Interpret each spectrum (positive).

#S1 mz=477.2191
84.042 30
102.055 17 C4H8NO2+
140.070 19 C7H10NO2+
183.110 26
203.103 100 C8H15N2O4+
229.117 87 C10H17N2O4+
231.097 89 C9H15N2O5+
247.127 61 C10H19N2O5+
360.141 57 C14H22N3O8+ (C5H11NO2 lost)
477.217 18 C19H33N4O10+ (precursor)
Interpretation: Ion C19H33N4O10+, likely [M+H]+ of C19H32N4O10; structure open. Likely class: Polypeptides. It comes off at 0.6 min.
Candidates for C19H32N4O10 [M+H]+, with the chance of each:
0.16 CC(C)C(NC(=O)C(CCC(=O)O)NC(=O)C(CCC(=O)O)NC(=O)C(N)C(C)O)C(=O)O (in silico)
0.84 something else

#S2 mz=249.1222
91.053 100 C7H7+ (C6H10N2O3 lost)
120.077 39
128.050 14 C9H6N+ (C4H11NO3 lost)
158.097 20 C11H12N+ (C2H5NO3 lost)
175.087 18 C10H11N2O+ (C3H6O2 lost)
203.118 68 C12H15N2O+ (CH2O2 lost)
204.122 17
221.132 14
231.110 24 C13H15N2O2+ (H2O lost)
249.122 39 C13H17N2O3+ (precursor)
Interpretation: Ion formula probably C13H17N2O3+. It comes off at 1.5 min.

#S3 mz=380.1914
110.069 58
120.070 7
167.089 7
176.078 43
177.085 9
204.079 8
221.101 65
249.097 100 C11H13N4O3+ (C6H13NO2 lost)
250.095 7 C15H12N3O+ (C2H14N2O4 lost)
380.191 96 C17H26N5O5+ (precursor)
Interpretation: The ion is C17H26N5O5+. Likely class: Polypeptides. It comes off at 1.7 min.

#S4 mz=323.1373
120.080 22 C8H10N+
130.063 100
130.088 5
131.061 5
166.084 23
167.092 8
169.101 5
188.063 6
227.075 5
277.135 14
Interpretation: Formula C19H18N2O3, ion [M+H]+. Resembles Indole-3-acetyl-L-phenylalanine (O=C(Cc1c[nH]c2ccccc12)NC(Cc1ccccc1)C(=O)O) but not peak for peak; possibly an isomer. (Organic acids and derivatives > Carboxylic acids and derivatives). It comes off at 3.1 min.

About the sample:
Organism listed for the study: Homo sapiens
Instrument: maXis
Preparation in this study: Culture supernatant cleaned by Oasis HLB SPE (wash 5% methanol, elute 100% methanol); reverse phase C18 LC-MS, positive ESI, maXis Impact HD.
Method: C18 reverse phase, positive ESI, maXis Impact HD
Setting: anaerobic
Strain: Clostridiales bacterium Strain 3 1 39B/D5
Material: culture supernatant
Extract: SPE, 100% methanol elution
Medium: brain heart infusion broth
Study: HMP cultures full set
Repository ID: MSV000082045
